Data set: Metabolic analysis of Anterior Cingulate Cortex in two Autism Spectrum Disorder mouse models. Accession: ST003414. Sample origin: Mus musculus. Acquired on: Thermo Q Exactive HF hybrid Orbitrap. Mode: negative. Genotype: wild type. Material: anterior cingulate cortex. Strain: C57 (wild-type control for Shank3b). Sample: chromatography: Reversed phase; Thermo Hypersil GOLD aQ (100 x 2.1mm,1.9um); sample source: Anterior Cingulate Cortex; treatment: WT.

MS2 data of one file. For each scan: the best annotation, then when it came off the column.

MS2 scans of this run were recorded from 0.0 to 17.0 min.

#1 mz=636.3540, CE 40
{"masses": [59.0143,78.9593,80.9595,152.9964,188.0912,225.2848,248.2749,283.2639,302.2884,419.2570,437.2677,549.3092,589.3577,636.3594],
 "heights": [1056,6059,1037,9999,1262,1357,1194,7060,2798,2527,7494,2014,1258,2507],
 "label": ["C2H3O2-","O3P-","","C3H6O5P-","","","","","","C21H40O6P-","C21H42O7P-","","","C30H55NO11P- precursor"]}
#2 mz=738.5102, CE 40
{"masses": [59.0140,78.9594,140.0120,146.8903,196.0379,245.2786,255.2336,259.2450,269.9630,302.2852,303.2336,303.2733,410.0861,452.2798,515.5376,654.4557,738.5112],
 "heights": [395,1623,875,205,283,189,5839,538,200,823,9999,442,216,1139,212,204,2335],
 "label": ["","O3P-","C2H7NO4P-","","","","C16H31O2-","","","","C20H31O2-","","","C21H43NO7P-","","","C41H73NO8P- precursor"]}
#3 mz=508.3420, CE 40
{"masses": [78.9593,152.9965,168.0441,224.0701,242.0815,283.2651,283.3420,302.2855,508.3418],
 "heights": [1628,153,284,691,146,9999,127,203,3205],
 "label": ["O3P-","","","C7H15NO5P-","","C18H35O2-","","","C25H51NO7P- precursor"]}
#4 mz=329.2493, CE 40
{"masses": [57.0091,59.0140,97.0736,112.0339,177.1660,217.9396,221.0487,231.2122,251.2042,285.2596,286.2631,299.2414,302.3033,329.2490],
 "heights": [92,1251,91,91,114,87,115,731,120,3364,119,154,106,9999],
 "label": ["","C2H3O2-","","","","","","C17H27-","","C21H33-","","","","C22H33O2- precursor"]}
#5 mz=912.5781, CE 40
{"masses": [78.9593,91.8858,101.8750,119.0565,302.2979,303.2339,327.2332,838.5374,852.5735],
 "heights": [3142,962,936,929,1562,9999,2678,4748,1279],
 "label": ["O3P-","","","","C22H38-•","C20H31O2-","C22H31O2-","",""]}
#6 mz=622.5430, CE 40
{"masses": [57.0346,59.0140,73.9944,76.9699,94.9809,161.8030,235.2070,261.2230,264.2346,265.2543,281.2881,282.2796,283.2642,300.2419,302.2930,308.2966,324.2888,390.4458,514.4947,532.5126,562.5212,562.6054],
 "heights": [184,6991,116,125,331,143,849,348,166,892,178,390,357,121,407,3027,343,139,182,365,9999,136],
 "label": ["","C2H3O2-","","","","","C16H27O-","","","C18H33O-","","","","","","C20H38NO-","","","","","C36H68NO3-",""]}
#7 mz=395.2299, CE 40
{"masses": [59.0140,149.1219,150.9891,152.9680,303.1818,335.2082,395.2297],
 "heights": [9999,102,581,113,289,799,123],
 "label": ["C2H3O2-","","C3H3O7-","","","C16H31O7-","C18H35O9- precursor"]}
#8 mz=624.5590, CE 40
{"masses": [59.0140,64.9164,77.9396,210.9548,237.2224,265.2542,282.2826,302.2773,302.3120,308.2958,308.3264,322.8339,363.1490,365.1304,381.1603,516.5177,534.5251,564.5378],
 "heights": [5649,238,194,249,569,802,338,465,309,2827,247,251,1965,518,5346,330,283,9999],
 "label": ["C2H3O2-","","","","C16H29O-","C18H33O-","","","","","","","","","","","","C36H70NO3-"]}
#9 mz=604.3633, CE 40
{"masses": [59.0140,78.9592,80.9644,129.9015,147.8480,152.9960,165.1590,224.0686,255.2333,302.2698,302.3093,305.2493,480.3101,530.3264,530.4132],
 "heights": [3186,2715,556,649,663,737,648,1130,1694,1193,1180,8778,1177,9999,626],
 "label": ["C2H3O2-","O3P-","","","","C3H6O5P-","","","C16H31O2-","","","C20H33O2-","C23H47NO7P-","C27H49NO7P-",""]}
#10 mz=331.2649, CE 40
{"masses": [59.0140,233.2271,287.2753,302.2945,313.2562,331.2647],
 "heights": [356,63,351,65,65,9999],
 "label": ["C2H3O2-","","C21H35-","","","C22H35O2- precursor"]}
#11 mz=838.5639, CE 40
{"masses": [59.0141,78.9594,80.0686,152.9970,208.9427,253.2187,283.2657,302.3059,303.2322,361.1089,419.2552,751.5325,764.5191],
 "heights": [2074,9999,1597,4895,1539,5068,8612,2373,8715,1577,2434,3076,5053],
 "label": ["C2H3O2-","O3P-","","C3H6O5P-","","C16H29O2-","C18H35O2-","","","C22H17O5-","","C43H76O8P-",""]}
#12 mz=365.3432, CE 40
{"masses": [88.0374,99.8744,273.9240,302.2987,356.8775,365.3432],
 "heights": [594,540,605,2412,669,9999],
 "label": ["","","","C22H38-•","","C24H45O2- precursor"]}
#13 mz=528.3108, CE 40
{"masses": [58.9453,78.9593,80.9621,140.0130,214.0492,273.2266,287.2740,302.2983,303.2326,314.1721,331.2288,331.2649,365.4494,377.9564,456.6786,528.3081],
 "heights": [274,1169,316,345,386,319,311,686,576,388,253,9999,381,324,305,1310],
 "label": ["","O3P-","","","","","","","","","","C22H35O2-","","","","C27H47NO7P- precursor"]}
#14 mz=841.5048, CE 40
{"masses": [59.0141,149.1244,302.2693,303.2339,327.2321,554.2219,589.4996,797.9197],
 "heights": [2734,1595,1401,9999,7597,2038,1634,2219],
 "label": ["C2H3O2-","","","C20H31O2-","C15H36O5P-","","",""]}
#15 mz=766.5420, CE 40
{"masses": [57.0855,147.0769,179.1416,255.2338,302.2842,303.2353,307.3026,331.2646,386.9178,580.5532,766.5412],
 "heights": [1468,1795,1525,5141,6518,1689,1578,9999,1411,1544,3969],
 "label": ["","","","C16H31O2-","","","C21H39O-","C22H35O2-","","","C43H77NO8P- precursor"]}
#16 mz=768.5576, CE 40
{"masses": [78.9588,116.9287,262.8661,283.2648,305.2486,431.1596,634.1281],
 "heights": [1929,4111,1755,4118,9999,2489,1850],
 "label": ["O3P-","","","C18H35O2-","C20H33O2-","",""]}
#17 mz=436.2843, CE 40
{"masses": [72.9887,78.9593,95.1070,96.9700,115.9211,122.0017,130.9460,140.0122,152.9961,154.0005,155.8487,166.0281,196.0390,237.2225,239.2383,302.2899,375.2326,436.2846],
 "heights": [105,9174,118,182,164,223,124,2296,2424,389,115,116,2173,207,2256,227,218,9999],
 "label": ["","O3P-","","","","","","C2H7NO4P-","C3H6O5P-","","","","C5H11NO5P-","","C16H31O-","","","C21H43NO6P- precursor"]}
#18 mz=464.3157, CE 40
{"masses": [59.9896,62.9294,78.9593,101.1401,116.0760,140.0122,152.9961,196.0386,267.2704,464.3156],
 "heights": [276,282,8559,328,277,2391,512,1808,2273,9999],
 "label": ["","","O3P-","","","C2H7NO4P-","C3H6O5P-","C5H11NO5P-","C18H35O-","C23H47NO6P- precursor"]}
#19 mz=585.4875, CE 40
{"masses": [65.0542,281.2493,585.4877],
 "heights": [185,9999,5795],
 "label": ["","C18H33O2-","C36H66NaO4- precursor"]}
#20 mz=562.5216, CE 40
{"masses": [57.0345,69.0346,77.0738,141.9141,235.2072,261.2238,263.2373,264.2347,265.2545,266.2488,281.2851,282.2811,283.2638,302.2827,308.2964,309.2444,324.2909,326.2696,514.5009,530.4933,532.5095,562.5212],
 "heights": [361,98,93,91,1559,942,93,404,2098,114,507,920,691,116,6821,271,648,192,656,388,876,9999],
 "label": ["C3H5O-","","","","C16H27O-","C18H29O-","","C17H30NO-","C18H33O-","","C19H37O-","C18H36NO-","","","C20H38NO-","","C20H38NO2-","","C35H64NO-","","","C36H68NO3- precursor"]}
#21 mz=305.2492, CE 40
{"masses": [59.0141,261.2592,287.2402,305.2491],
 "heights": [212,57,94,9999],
 "label": ["C2H3O2-","C19H33-","","C20H33O2- precursor"]}
#22 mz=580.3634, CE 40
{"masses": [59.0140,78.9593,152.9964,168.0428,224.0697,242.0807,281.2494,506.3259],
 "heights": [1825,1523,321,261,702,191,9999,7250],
 "label": ["C2H3O2-","O3P-","","","C7H15NO5P-","","C18H33O2-","C25H49NO7P-"]}
#23 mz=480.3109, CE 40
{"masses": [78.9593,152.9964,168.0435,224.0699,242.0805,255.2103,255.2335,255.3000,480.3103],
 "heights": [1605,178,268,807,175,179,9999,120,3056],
 "label": ["O3P-","","","C7H15NO5P-","","","C16H31O2-","","C23H47NO7P- precursor"]}
#24 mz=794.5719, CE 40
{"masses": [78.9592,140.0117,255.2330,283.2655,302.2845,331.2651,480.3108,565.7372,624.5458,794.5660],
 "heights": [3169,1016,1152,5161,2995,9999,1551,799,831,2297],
 "label": ["O3P-","C2H7NO4P-","C16H31O2-","C18H35O2-","","C22H35O2-","C23H47NO7P-","","","C45H81NO8P- precursor"]}

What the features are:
1 (636.3540): Ion formula C30H55NO11P-; adduct and structure open. Confidence 0.97. RT = 904 s
2 (738.5102): Lipid: PE 16:0_20:4 (C41H74NO8P, [M-H]-). Chain lengths come from the fragments; sn-positions and double-bond positions are open. RT = 979 s
3 (508.3420): Ion formula C25H51NO7P-; adduct and structure open. RT = 920 s
4 (329.2493): Ion formula C22H33O2-; adduct and structure open. Class: Fatty Acyls. Possibly formed in the source. RT = 891 s
5 (912.5781): Head-group and chain ions give phosphatidylcholine: PC 20:4_22:6, C50H80NO8P, [M+CH3COO]-. RT = 938 s
6 (622.5430): Ion formula C38H72NO5-; adduct and structure open. Confidence 1.00. RT = 982 s
7 (395.2299): Precursor ion composition C18H35O9-; no structure assigned. RT = 899 s
8 (624.5590): Ion formula C38H74NO5-; adduct and structure open. Class: Sphingolipids. RT = 924 s
9 (604.3633): Ion formula C30H55NO9P-; adduct and structure open. RT = 887 s
10 (331.2649): Ion formula C22H35O2-; adduct and structure open. Class: Fatty Acyls. Possibly formed in the source. Confidence 1.00. RT = 898 s
11 (838.5639): Lipid PS 40:4 (C46H82NO10P, [M-H]-); chains and positions are not fixed. Confidence 0.91. RT = 952 s
12 (365.3432): Ion formula C24H45O2-; adduct and structure open. Confidence 0.97. RT = 987 s
13 (528.3108): Lipid: LPE 22:4 (C27H48NO7P, [M-H]-). RT = 885 s
14 (841.5048): Ion formula probably C48H74O10P-. RT = 983 s
15 (766.5420): C43H77NO8P-; most likely C43H78NO8P as [M-H]-. No structure assigned. Confidence 0.94. RT = 915 s
16 (768.5576): C43H79NO8P-; most likely C43H80NO8P as [M-H]-. No structure assigned. Class: Glycerophospholipids. Confidence 0.93. RT = 987 s
17 (436.2843): Ion formula C21H43NO6P-; adduct and structure open. Class: Glycerophospholipids. Confidence 1.00. RT = 895 s
18 (464.3157): Ion formula C23H47NO6P-; adduct and structure open. Class: Glycerophospholipids. Confidence 1.00. RT = 923 s
19 (585.4875): Ion formula C36H66NaO4-; adduct and structure open. Another ion of the same compound would help confirm this. RT = 897 s
20 (562.5216): Ion formula C36H68NO3-; adduct and structure open. Confidence 1.00. RT = 982 s
21 (305.2492): C20H33O2-; most likely C20H34O2 as [M-H]-. No structure assigned. RT = 889 s
22 (580.3634): Ion formula C28H55NO9P-; adduct and structure open. Class: Glycerophospholipids. RT = 897 s
23 (480.3109): Ion formula C23H47NO7P-; adduct and structure open. Class: Glycerophospholipids. RT = 888 s
24 (794.5719): Lipid: PE 18:0_22:4 (C45H82NO8P, [M-H]-). RT = 893 s
